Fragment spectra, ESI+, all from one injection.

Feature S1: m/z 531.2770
216.097 , 100 C8H14N3O4+
203.102 , 65
199.069 , 20
204.105 , 18
105.064 , 16
181.061 , 15 C8H9N2O3+
164.034 , 13 C8H6NO3+
329.178 , 12
188.102 , 9 C7H14N3O3+
217.103 , 8
316.187 , 7
171.073 , 6
-> Likely formula C22H38N6O9 ([M+H]+, ion C22H39N6O9+). Class: Polypeptides. (p = 0.99). RT 130 s.

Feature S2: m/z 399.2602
187.107 , 100 C8H15N2O3+
120.079 , 79 C8H10N+
136.075 , 42 C8H10NO+
244.165 , 17
72.082 , 15 C4H10N+
129.101 , 13 C6H13N2O+
169.132 , 12 C9H17N2O+
187.073 , 12
86.096 , 11 C5H12N+
116.070 , 10 C5H10NO2+
70.066 , 10 C4H8N+
355.204 , 9
175.118 , 8 C6H15N4O2+
185.165 , 8 C10H21N2O+
-> Likely formula C19H34N4O5 ([M+H]+, ion C19H35N4O5+). Class: Polypeptides. (p = 0.94). RT 145 s.
Chance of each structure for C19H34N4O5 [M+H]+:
  CC(C)CC(N)C(=O)NC(C(=O)N1CCCC1C(=O)NC(C)C(=O)O)C(C)C (in silico) (5%)
  CCC(C)C(N)C(=O)NC(C(=O)N1CCCC1C(=O)NC(C)C(=O)O)C(C)C (in silico) (5%)
  CCC(C)C(NC(=O)C(N)C(C)C)C(=O)N1CCCC1C(=O)NC(C)C(=O)O (in silico) (3%)
  none of these (87%)

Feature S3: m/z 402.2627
402.264 , 100 C24H36NO4+ (precursor)
384.253 , 19 C24H34NO3+
340.262 , 8 C23H34NO+
385.253 , 5
322.252 , 4 C23H32N+
244.167 , 1 C16H22NO+
341.264 , 1
366.242 , 1 C24H32NO2+
323.257 , 1
330.208 , 1
386.258 , 1
342.268 , 1
181.048 , 1 C9H9O4+
120.080 , 1 C8H10N+
-> Likely formula C24H35NO4 ([M+H]+, ion C24H36NO4+). (p = 0.86). RT 212 s.

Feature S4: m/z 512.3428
215.138 , 100 C10H19N2O3+
86.097 , 22 C5H12N+
185.126 , 21
328.228 , 11
157.132 , 10 C8H17N2O+
216.142 , 10
70.065 , 9 C4H8N+
184.064 , 7
211.145 , 4 C16H19+
181.048 , 4 C9H9O4+
337.250 , 4
231.174 , 4
229.154 , 4
195.118 , 4
-> Likely formula C25H45N5O6 ([M+H]+, ion C25H46N5O6+). Class: Polypeptides. (p = 0.94). RT 221 s.

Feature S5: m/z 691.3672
298.139 , 100 C13H20N3O5+
201.123 , 99 C9H17N2O3+
229.117 , 91
316.151 , 77
576.301 , 70 C28H42N5O8+
235.107 , 68 C12H15N2O3+
445.209 , 61 C22H29N4O6+
463.217 , 60 C22H31N4O7+
207.111 , 49 C11H15N2O2+
120.081 , 43 C8H10N+
548.307 , 43
435.226 , 40 C26H31N2O4+
417.215 , 38 C14H33N4O10+
183.112 , 37 C9H15N2O2+
-> Likely formula C33H50N6O10 ([M+H]+, ion C33H51N6O10+). (p = 0.99). RT 247 s.
Chance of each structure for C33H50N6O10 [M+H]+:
  CCC(C)C(NC(=O)C(Cc1ccccc1)NC(=O)C(CO)NC(=O)C(CC(C)C)NC(=O)C(N)CC(=O)O)C(=O)N1CCCC1C(=O)O (in silico) (7%)
  CCC(C)C(NC(=O)C(N)CC(=O)O)C(=O)NC(CO)C(=O)NC(Cc1ccccc1)C(=O)NC(C(=O)N1CCCC1C(=O)O)C(C)CC (in silico) (4%)
  none of these (89%)

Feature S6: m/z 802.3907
529.279 , 100
284.139 , 52
412.200 , 38
246.145 , 27
256.144 , 22
530.274 , 20
413.205 , 18
228.135 , 18
274.119 , 16
229.120 , 15 C15H17O2+
371.165 , 10
285.139 , 8
802.395 , 8
125.071 , 8 C6H9N2O+
-> Likely formula C40H51N9O9 ([M+H]+, ion C40H52N9O9+). Class: Carboxylic acids and derivatives. (p = 0.91). RT 247 s.
Chance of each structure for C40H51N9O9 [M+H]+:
  CC(C)C(NC(=O)C(CCC(N)=O)NC(=O)C(Cc1c[nH]c2ccccc12)NC(=O)C1CCCN1C(=O)C(Cc1c[nH]c2ccccc12)NC(=O)C(N)CO)C(=O)O (in silico) (18%)
  none of these (82%)

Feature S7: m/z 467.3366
395.295 , 100 C27H39O2+
253.194 , 74 C19H25+
429.259 , 60
396.297 , 40
255.212 , 35 C19H27+
271.207 , 31
211.145 , 25 C16H19+
353.245 , 22 C24H33O2+
430.264 , 20
159.117 , 20 C12H15+
147.116 , 19 C11H15+
413.301 , 18 C27H41O3+
254.200 , 17
256.214 , 15
-> Likely formula C27H46O6 ([M+H]+, ion C27H47O6+). Class: Steroids and steroid derivatives. (p = 0.93). RT 296 s.
Chance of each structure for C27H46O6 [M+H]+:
  CC(CCC(O)C(C)C1CCC2C3C(O)CC4CC(O)CCC4(C)C3CC(O)C12C)C(=O)O (8%)
  CC(CC(O)CC(C)C1CCC2C3C(O)CC4CC(O)CCC4(C)C3CC(O)C12C)C(=O)O (7%)
  CC(CCC(O)C(C)C1C(O)CC2C3C(O)CC4CC(O)CCC4(C)C3CCC21C)C(=O)O (6%)
  CC(CCCC(C)C1CCC2C3C(O)CC4CC(O)CC(O)C4(C)C3CC(O)C12C)C(=O)O (5%)
  none of these (74%)

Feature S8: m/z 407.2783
213.163 , 100 C16H21+
353.246 , 78 C24H33O2+
131.083 , 70 C10H11+
335.235 , 60 C24H31O+
157.101 , 43 C12H13+
125.058 , 40 C7H9O2+
343.262 , 27 C23H35O2+
371.256 , 26 C24H35O3+
307.241 , 26 C23H31+
354.248 , 25
145.101 , 22 C11H13+
325.250 , 22 C23H33O+
141.091 , 19 C8H13O2+
215.180 , 19 C16H23+
-> Likely formula C24H38O5 ([M+H]+, ion C24H39O5+). Class: Steroids and steroid derivatives. (p = 0.87). RT 312 s.
Chance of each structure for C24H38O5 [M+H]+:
  CC(CCC(=O)O)C1CCC2C3C(=CC(O)C12C)C1(C)CCC(O)CC1CC3O (10%)
  3alpha,12beta-Dihydroxy-11-oxo-5beta-cholan-24-oic Acid, CC(CCC(=O)O)C1CCC2C3CCC4CC(O)CCC4(C)C3C(=O)C(O)C12C (6%)
  CC(CCC(=O)O)C1CCC2C3C(O)CC4CC(O)CCC4(C)C3C(=O)CC12C (3%)
  none of these (81%)

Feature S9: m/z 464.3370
428.316 , 100 C27H42NO3+
339.268 , 81 C24H35O+
321.256 , 74 C24H33+
215.179 , 38 C16H23+
340.267 , 32
429.319 , 31
211.147 , 25 C16H19+
135.116 , 25 C10H15+
90.053 , 23
199.148 , 21 C15H19+
175.149 , 21 C13H19+
133.099 , 20 C10H13+
119.084 , 20 C9H11+
322.260 , 19
-> Putatively Ala-DCA (C27H45NO5, [M+H]+): CC(NC(=O)CCC(C)C1CCC2C3CCC4CC(O)CCC4(C)C3CC(O)C12C)C(=O)O Alternative with the same formula: CC(CCC(=O)N(C)CC(=O)O)C1CCC2C3CCC4CC(O)CCC4(C)C3CC(O)C12C. RT 337 s.

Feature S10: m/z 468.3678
397.310 , 100 C27H41O2+
398.314 , 34
415.320 , 15 C27H43O3+
255.210 , 8 C19H27+
213.164 , 7 C16H21+
399.314 , 7
416.324 , 7
241.195 , 6 C18H25+
159.117 , 5 C12H15+
133.100 , 5 C10H13+
215.178 , 5 C16H23+
199.148 , 5 C15H19+
227.177 , 4 C17H23+
289.214 , 4
-> Level 3: C27H46O5 | [M+NH4]+ | trihydroxycholestanoic acid or isomer | CC(CCCC(C)C1CCC2C3C(O)CC4CC(O)CCC4(C)C3CC(O)C12C)C(=O)O. RT 369 s.

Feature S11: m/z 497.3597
497.359 , 100 C32H49O4+ (precursor)
457.367 , 17
135.116 , 16 C10H15+
189.162 , 15 C14H21+
149.132 , 14 C11H17+
421.346 , 12 C30H45O+
95.084 , 12 C7H11+
161.130 , 12 C12H17+
439.354 , 11 C30H47O2+
121.101 , 11 C9H13+
203.176 , 11
177.162 , 10 C13H21+
111.080 , 10 C7H11O+
133.102 , 9 C10H13+
-> Ion formula probably C32H49O4+. (p = 0.80). RT 389 s.

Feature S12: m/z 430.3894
311.294 , 100 C20H39O2+
312.296 , 29
430.388 , 13 C25H52NO4+ (precursor)
343.219 , 4
-> The ion is C25H52NO4+. (p = 0.98). RT 445 s.

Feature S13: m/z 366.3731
284.294 , 100 C18H38NO+
285.298 , 25
366.377 , 20
130.125 , 5
-> The ion is C24H48NO+. (p = 0.97). RT 579 s.
Chance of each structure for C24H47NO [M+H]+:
  N-cyclohexyloctadecanamide, CCCCCCCCCCCCCCCCCC(=O)NC1CCCCC1 (23%)
  N-cyclohexyl-7-ethyl-2-pentylundecanamide, CCCCCC(CCCCC(CC)CCCC)C(=O)NC1CCCCC1 (5%)
  none of these (72%)

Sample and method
Organism: Acinonyx jubatus
MS platform: maXis
Study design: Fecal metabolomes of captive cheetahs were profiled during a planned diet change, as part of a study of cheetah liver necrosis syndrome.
Run details: method: C18 UHPLC, maXis Q-TOF, positive mode; material: feces; treatment: beef-only diet; extract: 50% methanol
Dataset: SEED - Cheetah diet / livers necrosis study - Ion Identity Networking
Keywords: cheetah, liver, diet, food, fecal
